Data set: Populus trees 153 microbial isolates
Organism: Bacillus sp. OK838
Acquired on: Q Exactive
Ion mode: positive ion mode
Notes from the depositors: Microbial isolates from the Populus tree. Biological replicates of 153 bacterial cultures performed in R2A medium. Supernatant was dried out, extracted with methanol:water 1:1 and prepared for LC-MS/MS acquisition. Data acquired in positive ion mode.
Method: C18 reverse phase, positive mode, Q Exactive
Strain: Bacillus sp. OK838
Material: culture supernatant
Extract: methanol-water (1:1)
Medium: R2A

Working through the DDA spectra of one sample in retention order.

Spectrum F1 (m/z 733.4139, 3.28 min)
strong (>30%): 503.2508 [C25H35N4O7+] 453.2714 340.1872 [C16H26N3O5+] 211.1444 [C11H19N2O2+] 183.1495 [C10H19N2O+]
medium (5-30%): 733.4139 [precursor] 621.3334 620.3300 [C30H46N5O9+] 616.3348 [C31H46N5O8+] 588.3398 [C30H46N5O7+] 504.2543 475.2559 454.2744 425.2763 410.1929 [C19H28N3O7+] 406.1980 [C20H28N3O6+] 392.1823 [C19H26N3O6+] 341.1905 324.2287 [C17H30N3O3+] 306.2180 [C17H28N3O2+] 293.1136 [C14H17N2O5+] 281.1500 [C14H21N2O4+] 275.1030 [C14H15N2O4+] 265.1185 [C13H17N2O4+] 247.1078 [C13H15N2O3+] 243.1344 [C11H19N2O4+] 136.0759 [C8H10NO+] 118.0864 [C5H12NO2+]
Call: C36H57N6O10+; most likely C36H56N6O10 as [M+H]+. No structure assigned.

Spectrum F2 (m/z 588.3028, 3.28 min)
strong (>30%): 344.1822 [C15H26N3O6+] 227.1030 [C10H15N2O4+]
medium (5-30%): 588.3029 [precursor] 491.2508 [C24H35N4O7+ (loss of C5H7NO)] 345.1854 326.1715 [C15H24N3O5+] 263.1396 [C14H19N2O3+] 247.1292 [C10H19N2O5+] 245.1288 [C14H17N2O2+] 245.1138 [C10H17N2O5+] 229.1187 [C10H17N2O4+] 217.1340 [C13H17N2O+] 199.1080 [C9H15N2O3+] 197.1286 [C10H17N2O2+]
weak (<5%): 228.1068 169.1339 166.0866 [C9H12NO2+] 120.0810
Call: C29H42N5O8+; most likely C29H41N5O8 as [M+H]+. No structure assigned.

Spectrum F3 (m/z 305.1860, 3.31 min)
strong (>30%): 192.1021 [C11H14NO2+]
medium (5-30%): 305.1863 [precursor] 193.1055 146.0966 [C10H12N+] 112.1122 [C7H14N+]
weak (<5%): 259.1809 120.0809
Call: C17H25N2O3+; most likely C17H24N2O3 as [M+H]+. No structure assigned.

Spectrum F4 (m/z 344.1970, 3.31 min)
strong (>30%): 158.0967 [C11H12N+]
medium (5-30%): 344.1973 [precursor] 327.1707 [C19H23N2O3+ (loss of NH3)] 196.0759 [C13H10NO+] 187.1231 [C12H15N2+] 185.1075 [C12H13N2+] 184.0759 [C12H10NO+] 170.0966 [C12H12N+] 168.0810 [C12H10N+] 159.1001 141.1024 [C7H13N2O+]
weak (<5%): 301.1549 187.1080 [C8H15N2O3+] 170.0603 144.0810 132.1021 [C6H14NO2+]
Call: C19H26N3O3+; most likely C19H25N3O3 as [M+H]+. No structure assigned.
Ranked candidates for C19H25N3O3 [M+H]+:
0.11 CCC(C)C(NC(=O)C1Cc2c([nH]c3ccccc23)C(C)N1)C(=O)O (in silico)
0.03 CC(C)CC(NC(=O)C1Cc2c([nH]c3ccccc23)C(C)N1)C(=O)O (in silico)
0.86 none of these

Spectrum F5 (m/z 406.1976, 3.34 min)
strong (>30%): 360.1923 [C19H26N3O4+ (loss of CH2O2)] 249.1237 [C13H17N2O3+] 213.1236 [C10H17N2O3+] 120.0810
medium (5-30%): 365.1060 293.1136 [C14H17N2O5+] 247.1081 [C13H15N2O3+] 241.1186 [C11H17N2O4+] 223.1080 [C11H15N2O3+] 214.1273 203.1181 [C12H15N2O+] 197.1285 [C10H17N2O2+] 185.1287 [C9H17N2O2+] 177.1025 [C10H13N2O+] 169.1338 [C9H17N2O+] 166.0865 [C9H12NO2+] 156.1021 [C8H14NO2+] 112.1122 [C7H14N+]
weak (<5%): 361.1954 141.1388
Call: C20H28N3O6+; most likely C20H27N3O6 as [M+H]+. No structure assigned.

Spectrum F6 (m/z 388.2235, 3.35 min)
strong (>30%): 291.1706 [C16H23N2O3+ (loss of C5H7NO)] 257.1287 [C15H17N2O2+] 229.1338 [C14H17N2O+] 201.1388 [C13H17N2+] 132.0809 [C9H10N+] 120.0809
medium (5-30%): 388.2234 [precursor] 292.1741 258.1323 202.1422
weak (<5%): 230.1374
Call: C21H30N3O4+; most likely C21H29N3O4 as [M+H]+. No structure assigned.

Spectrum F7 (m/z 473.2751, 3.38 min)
strong (>30%): 229.1550 [C11H21N2O3+]
medium (5-30%): 473.2755 [precursor] 376.2238 [C20H30N3O4+ (loss of C5H7NO)] 245.1287 [C14H17N2O2+] 230.1588 217.1339 [C13H17N2O+] 120.0809
weak (<5%): 229.1186 [C10H17N2O4+] 201.1235
Call: C25H37N4O5+; most likely C25H36N4O5 as [M+H]+. No structure assigned. Likely class: Polypeptides.
Ranked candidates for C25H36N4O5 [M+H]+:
0.19 CCC(C)C(NC(=O)C1CCCN1C(=O)C(Cc1ccccc1)NC(=O)C1CCCN1)C(=O)O (in silico)
0.03 CC(C)CC(NC(=O)C1CCCN1C(=O)C(Cc1ccccc1)NC(=O)C1CCCN1)C(=O)O (in silico)
0.78 none of these

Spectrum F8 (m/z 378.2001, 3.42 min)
strong (>30%): 378.2005 [precursor] 265.1163 [C11H18N2NaO4+]
medium (5-30%): 247.1057 [C11H16N2NaO3+] 154.0840 [C6H13NNaO2+]
weak (<5%): 266.1198 219.1110 [C10H16N2NaO2+] 166.0865 162.0917 [C10H12NO+] 120.0809
Call: C17H29N3NaO5+; most likely C17H29N3O5 as [M+Na]+. No structure assigned.
Ranked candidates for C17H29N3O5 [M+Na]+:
0.05 CC(C)CC(NC(=O)C(CC(C)C)NC(=O)C1CCC(=O)N1)C(=O)O (in silico)
0.04 CCC(C)C(NC(=O)C1CCC(=O)N1)C(=O)NC(CC(C)C)C(=O)O (in silico)
0.03 CCC(C)C(NC(=O)C(NC(=O)C1CCC(=O)N1)C(C)CC)C(=O)O (in silico)
0.03 CCC(C)C(NC(=O)C(CC(C)C)NC(=O)C1CCC(=O)N1)C(=O)O (in silico)
0.85 none of these

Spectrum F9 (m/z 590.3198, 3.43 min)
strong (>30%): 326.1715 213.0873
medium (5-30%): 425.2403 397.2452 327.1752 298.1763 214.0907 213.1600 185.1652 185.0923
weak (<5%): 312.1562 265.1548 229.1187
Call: No annotation.

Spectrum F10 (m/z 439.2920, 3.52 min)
strong (>30%): 326.2079 [C16H28N3O4+] 229.1551 [C11H21N2O3+] 211.1444 [C11H19N2O2+]
medium (5-30%): 439.2923 [precursor] 327.2114 280.1186 [C14H18NO5+] 230.1582 183.1495 [C10H19N2O+] 116.0707 [C5H10NO2+]
weak (<5%): 393.2853 308.1970 120.0809
Call: C22H39N4O5+; most likely C22H38N4O5 as [M+H]+. No structure assigned. Likely class: Polypeptides.
Ranked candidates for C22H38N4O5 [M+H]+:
0.09 CC(C)CC(N)C(=O)N1CCCC1C(=O)N1CCCC1C(=O)NC(CC(C)C)C(=O)O
0.07 CCC(C)C(N)C(=O)N1CCCC1C(=O)N1CCCC1C(=O)NC(CC(C)C)C(=O)O (in silico)
0.04 CCC(C)C(NC(=O)C1CCCN1C(=O)C1CCCN1C(=O)C(N)CC(C)C)C(=O)O (in silico)
0.04 CCC(C)C(N)C(=O)N1CCCC1C(=O)N1CCCC1C(=O)NC(C(=O)O)C(C)CC (in silico)
0.76 none of these

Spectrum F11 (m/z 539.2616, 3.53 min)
strong (>30%): 495.2719 [C26H35N6O4+ (loss of CO2)]
medium (5-30%): 539.2617 [precursor] 496.2750 478.2454 [C26H32N5O4+ (loss of CH3NO2)] 436.2235 [C25H30N3O4+] 348.2034 [C17H26N5O3+] 346.1877 [C17H24N5O3+] 339.1706 [C20H23N2O3+] 330.1927 313.1674 285.1713 [C16H21N4O+] 270.1240 [C15H16N3O2+] 243.1493 [C15H19N2O+] 243.1131 [C14H15N2O2+] 215.1182 [C13H15N2O+] 183.1242 [C8H15N4O+] 141.1023 [C7H13N2O+]
weak (<5%): 479.2486 302.1977 242.1290 [C14H16N3O+] 166.0977 [C8H12N3O+] 140.0819 112.0870
Call: C27H35N6O6+; most likely C27H34N6O6 as [M+H]+. No structure assigned. Likely class: Carboxylic acids and derivatives.

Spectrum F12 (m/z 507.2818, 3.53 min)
strong (>30%): 348.1921 [C18H26N3O4+] 263.1029 [C13H15N2O4+] 235.1079 [C12H15N2O3+] 229.1186 [C10H17N2O4+] 120.0809
medium (5-30%): 507.2816 [precursor] 443.2657 [C24H35N4O4+ (loss of CH2O2 + H2O)] 394.1976 [C19H28N3O6+] 376.1871 [C19H26N3O5+] 349.1955 331.1655 [C18H23N2O4+] 330.1815 [C18H24N3O3+] 313.1551 [C18H21N2O3+] 279.1706 [C15H23N2O3+] 131.1180 [C6H15N2O+] 121.0841
weak (<5%): 461.2763 [C24H37N4O5+ (loss of CH2O2)] 394.1596 377.1902 359.1604 [C19H23N2O5+] 358.1768 331.1848 281.1135 [C13H17N2O5+] 264.1064 236.1116 230.1223 183.1129 [C9H15N2O2+] 132.1020 [C6H14NO2+]
Call: C25H39N4O7+; most likely C25H38N4O7 as [M+H]+. No structure assigned. Likely class: Polypeptides.

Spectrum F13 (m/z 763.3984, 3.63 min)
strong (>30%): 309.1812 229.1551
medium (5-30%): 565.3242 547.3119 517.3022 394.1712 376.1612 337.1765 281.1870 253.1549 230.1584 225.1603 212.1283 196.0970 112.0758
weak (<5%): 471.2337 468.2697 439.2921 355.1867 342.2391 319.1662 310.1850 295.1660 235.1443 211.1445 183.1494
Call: Unassigned.

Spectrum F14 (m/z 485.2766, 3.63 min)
strong (>30%): 257.1287 [C15H17N2O2+] 229.1339 [C14H17N2O+] 201.1388 [C13H17N2+]
medium (5-30%): 388.2235 [C21H30N3O4+ (loss of C5H7NO)] 258.1323 241.1549 [C12H21N2O3+] 202.1422 132.0809 [C9H10N+]
weak (<5%): 230.1374
Call: C26H37N4O5+; most likely C26H36N4O5 as [M+H]+. No structure assigned. Likely class: Carboxylic acids and derivatives.

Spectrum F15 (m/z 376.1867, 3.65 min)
strong (>30%): 211.1079 [C10H15N2O3+] 166.0865 [C9H12NO2+] 120.0809
medium (5-30%): 229.1550 [C11H21N2O3+] 169.0973 [C8H13N2O2+]
weak (<5%): 217.1340 [C13H17N2O+] 212.1118 141.1023 [C7H13N2O+] 130.0652 [C9H8N+] 121.0842
Call: Composition C19H26N3O5+; not identified further.

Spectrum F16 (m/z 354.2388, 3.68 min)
strong (>30%): 354.2391 [precursor] 257.1862 [C13H25N2O3+ (loss of C5H7NO)] 223.1444 [C12H19N2O2+] 195.1494 [C11H19N2O+] 167.1545 [C10H19N2+]
medium (5-30%): 224.1479 196.1527
weak (<5%): 258.1897 168.1578
Call: C18H32N3O4+; most likely C18H31N3O4 as [M+H]+. No structure assigned. Likely class: Carboxylic acids and derivatives.

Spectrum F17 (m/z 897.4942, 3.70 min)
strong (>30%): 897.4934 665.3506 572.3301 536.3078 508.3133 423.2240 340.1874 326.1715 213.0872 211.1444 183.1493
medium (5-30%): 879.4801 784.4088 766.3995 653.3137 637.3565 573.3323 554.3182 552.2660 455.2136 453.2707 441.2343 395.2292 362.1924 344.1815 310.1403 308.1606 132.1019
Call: No annotation.

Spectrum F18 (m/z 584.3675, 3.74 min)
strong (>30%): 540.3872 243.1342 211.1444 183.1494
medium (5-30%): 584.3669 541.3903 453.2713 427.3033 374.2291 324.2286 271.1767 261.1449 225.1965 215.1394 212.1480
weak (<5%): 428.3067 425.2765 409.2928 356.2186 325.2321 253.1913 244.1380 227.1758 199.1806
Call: No annotation.

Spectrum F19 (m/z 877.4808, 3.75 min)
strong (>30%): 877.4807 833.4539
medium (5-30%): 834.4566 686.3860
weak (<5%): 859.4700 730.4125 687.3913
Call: C43H66N8NaO10+; most likely C43H66N8O10 as [M+Na]+. No structure assigned.

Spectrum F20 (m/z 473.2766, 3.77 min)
strong (>30%): 473.2765 [precursor] 376.2236 [C20H30N3O4+ (loss of C5H7NO)] 245.1289 [C14H17N2O2+] 229.1551 [C11H21N2O3+] 217.1339 [C13H17N2O+]
medium (5-30%): 377.2273 360.1923 [C19H26N3O4+] 342.1820 [C19H24N3O3+] 279.1707 [C15H23N2O3+] 263.1393 [C14H19N2O3+] 230.1582 195.1131 [C10H15N2O2+] 126.0550 [C6H8NO2+] 120.0809
weak (<5%): 361.1961 261.1597 212.0918 200.0918 167.1182 158.0968
Call: C25H37N4O5+; most likely C25H36N4O5 as [M+H]+. No structure assigned.
